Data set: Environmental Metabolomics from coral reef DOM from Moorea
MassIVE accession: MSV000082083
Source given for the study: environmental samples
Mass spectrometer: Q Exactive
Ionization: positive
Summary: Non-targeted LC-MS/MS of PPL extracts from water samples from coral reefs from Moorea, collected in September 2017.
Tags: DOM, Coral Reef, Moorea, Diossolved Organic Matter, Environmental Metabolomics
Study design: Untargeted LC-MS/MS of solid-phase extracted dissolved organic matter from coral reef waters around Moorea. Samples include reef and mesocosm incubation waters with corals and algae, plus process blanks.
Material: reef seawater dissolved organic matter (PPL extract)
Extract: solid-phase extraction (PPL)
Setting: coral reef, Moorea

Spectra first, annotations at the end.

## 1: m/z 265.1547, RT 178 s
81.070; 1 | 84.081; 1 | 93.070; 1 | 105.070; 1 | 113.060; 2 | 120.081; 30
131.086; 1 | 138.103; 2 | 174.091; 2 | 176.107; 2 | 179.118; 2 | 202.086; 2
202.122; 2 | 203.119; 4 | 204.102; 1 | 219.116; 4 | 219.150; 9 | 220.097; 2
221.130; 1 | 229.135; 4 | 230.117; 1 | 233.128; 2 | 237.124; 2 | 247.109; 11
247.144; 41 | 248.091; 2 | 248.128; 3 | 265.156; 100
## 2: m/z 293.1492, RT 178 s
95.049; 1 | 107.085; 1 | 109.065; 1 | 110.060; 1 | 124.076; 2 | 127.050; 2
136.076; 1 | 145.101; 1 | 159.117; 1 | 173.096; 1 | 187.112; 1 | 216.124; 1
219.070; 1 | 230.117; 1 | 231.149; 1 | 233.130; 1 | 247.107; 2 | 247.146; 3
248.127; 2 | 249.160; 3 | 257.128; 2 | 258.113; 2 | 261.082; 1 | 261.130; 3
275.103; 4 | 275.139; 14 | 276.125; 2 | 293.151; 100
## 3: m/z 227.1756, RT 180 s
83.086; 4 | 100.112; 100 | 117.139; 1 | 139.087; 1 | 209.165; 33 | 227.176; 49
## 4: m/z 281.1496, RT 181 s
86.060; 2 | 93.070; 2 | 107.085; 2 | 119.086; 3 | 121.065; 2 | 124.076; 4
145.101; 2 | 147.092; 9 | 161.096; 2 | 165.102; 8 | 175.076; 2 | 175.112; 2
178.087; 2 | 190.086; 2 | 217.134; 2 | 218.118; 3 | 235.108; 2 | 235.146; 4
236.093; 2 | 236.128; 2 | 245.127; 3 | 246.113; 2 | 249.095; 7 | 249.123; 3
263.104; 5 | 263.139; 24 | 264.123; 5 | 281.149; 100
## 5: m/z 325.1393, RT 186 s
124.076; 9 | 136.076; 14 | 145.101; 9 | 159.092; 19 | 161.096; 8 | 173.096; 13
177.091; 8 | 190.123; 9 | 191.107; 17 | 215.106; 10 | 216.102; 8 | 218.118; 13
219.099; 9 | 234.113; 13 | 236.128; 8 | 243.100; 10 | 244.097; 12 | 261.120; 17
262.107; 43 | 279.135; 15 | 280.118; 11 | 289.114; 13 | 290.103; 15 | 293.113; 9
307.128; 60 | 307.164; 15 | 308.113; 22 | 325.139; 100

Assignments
1 (265.1547): Likely formula C14H20N2O3 ([M+H]+, ion C14H21N2O3+). Class: Carboxylic acids and derivatives. (p = 0.98).
Fragment ions: 265.156 precursor; 248.128 C14H18NO3+ (NH3 lost); 247.144 C14H19N2O2+ (H2O lost); 237.124 C12H17N2O3+ (C2H4 lost); 233.128 C13H17N2O2+ (CH4O lost); 220.097 C12H14NO3+ (C2H7N lost); 219.150 C13H19N2O+ (CH2O2 lost); 202.122 C13H16NO+ (CH5NO2 lost); 202.086 C12H12NO2+ (C2H9NO lost); 176.107 C11H14NO+ (C3H7NO2 lost); 174.091 C11H12NO+ (C3H9NO2 lost); 120.081 C8H10N+ (C6H11NO3 lost); 113.060 C6H9O2+ (C8H12N2O lost)
2 (293.1492): Ion formula C15H21N2O4+; adduct and structure open.
Fragment ions: 293.151 precursor; 275.139 C15H19N2O3+ (H2O lost); 258.113 C15H16NO3+ (H2O + NH3 lost); 257.128 C15H17N2O2+ (2 H2O lost); 249.160 C14H21N2O2+ (CO2 lost); 248.127 C14H18NO3+ (CH3NO lost); 247.107 C13H15N2O3+ (C2H6O lost); 231.149 C14H19N2O+ (CH2O3 lost); 230.117 C14H16NO2+ (CH5NO2 lost); 187.112 C13H15O+ (C2H6N2O3 lost); 173.096 C12H13O+ (C3H8N2O3 lost); 159.117 C12H15+ (C3H6N2O4 lost); 145.101 C11H13+ (C4H8N2O4 lost); 136.076 C8H10NO+ (C7H11NO3 lost); 127.050 C5H7N2O2+ (C10H14O2 lost); 124.076 C7H10NO+ (C8H11NO3 lost); 110.060 C6H8NO+ (C9H13NO3 lost); 109.065 C7H9O+ (C8H12N2O3 lost); 107.085 C8H11+ (C7H10N2O4 lost); 95.049 C6H7O+ (C9H14N2O3 lost)
3 (227.1756): Ion formula C12H23N2O2+; adduct and structure open. (p = 1.00).
Fragment ions: 227.176 precursor; 209.165 C12H21N2O+ (H2O lost); 100.112 C6H14N+ (C6H9NO2 lost)
4 (281.1496): Best ion formula, uncertain: C14H21N2O4+. (p = 0.89).
Fragment ions: 281.149 precursor; 264.123 C14H18NO4+ (NH3 lost); 263.139 C14H19N2O3+ (H2O lost); 249.123 C13H17N2O3+ (CH4O lost); 246.113 C14H16NO3+ (H2O + NH3 lost); 236.128 C13H18NO3+ (CH3NO lost); 236.093 C12H14NO4+ (C2H7N lost); 235.108 C12H15N2O3+ (C2H6O lost); 218.118 C13H16NO2+ (CH5NO2 lost); 217.134 C13H17N2O+ (CH2O2 + H2O lost); 190.086 C11H12NO2+ (C3H9NO2 lost); 178.087 C10H12NO2+ (C4H9NO2 lost); 175.112 C12H15O+ (C2H6N2O3 lost); 175.076 C11H11O2+ (C3H10N2O2 lost); 165.102 C9H13N2O+ (C5H8O3 lost); 161.096 C11H13O+ (C3H8N2O3 lost); 147.092 C9H11N2+ (C5H10O4 lost); 145.101 C11H13+ (C3H8N2O4 lost); 124.076 C7H10NO+ (C7H11NO3 lost); 121.065 C8H9O+ (C6H12N2O3 lost); 119.086 C9H11+ (C5H10N2O4 lost); 107.085 C8H11+ (C6H10N2O4 lost); 93.070 C7H9+ (C7H12N2O4 lost); 86.060 C4H8NO+ (C10H13NO3 lost)
5 (325.1393): Ion formula C15H21N2O6+; adduct and structure open.
Fragment ions: 325.139 precursor; 308.113 C15H18NO6+ (NH3 lost); 307.128 C15H19N2O5+ (H2O lost); 293.113 C14H17N2O5+ (CH4O lost); 290.103 C15H16NO5+ (H2O + NH3 lost); 280.118 C14H18NO5+ (CH3NO lost); 262.107 C14H16NO4+ (CH5NO2 lost); 244.097 C14H14NO3+ (CH7NO3 lost); 236.128 C13H18NO3+ (C2H3NO3 lost); 234.113 C13H16NO3+ (C2H5NO3 lost); 218.118 C13H16NO2+ (C2H5NO4 lost); 216.102 C13H14NO2+ (C2H7NO4 lost); 215.106 C14H15O2+ (CH6N2O4 lost); 191.107 C12H15O2+ (C3H6N2O4 lost); 190.123 C12H16NO+ (C3H5NO5 lost); 177.091 C11H13O2+ (C4H8N2O4 lost); 173.096 C12H13O+ (C3H8N2O5 lost); 161.096 C11H13O+ (C4H8N2O5 lost); 159.092 C10H11N2+ (C5H10O6 lost); 145.101 C11H13+ (C4H8N2O6 lost); 136.076 C8H10NO+ (C7H11NO5 lost); 124.076 C7H10NO+
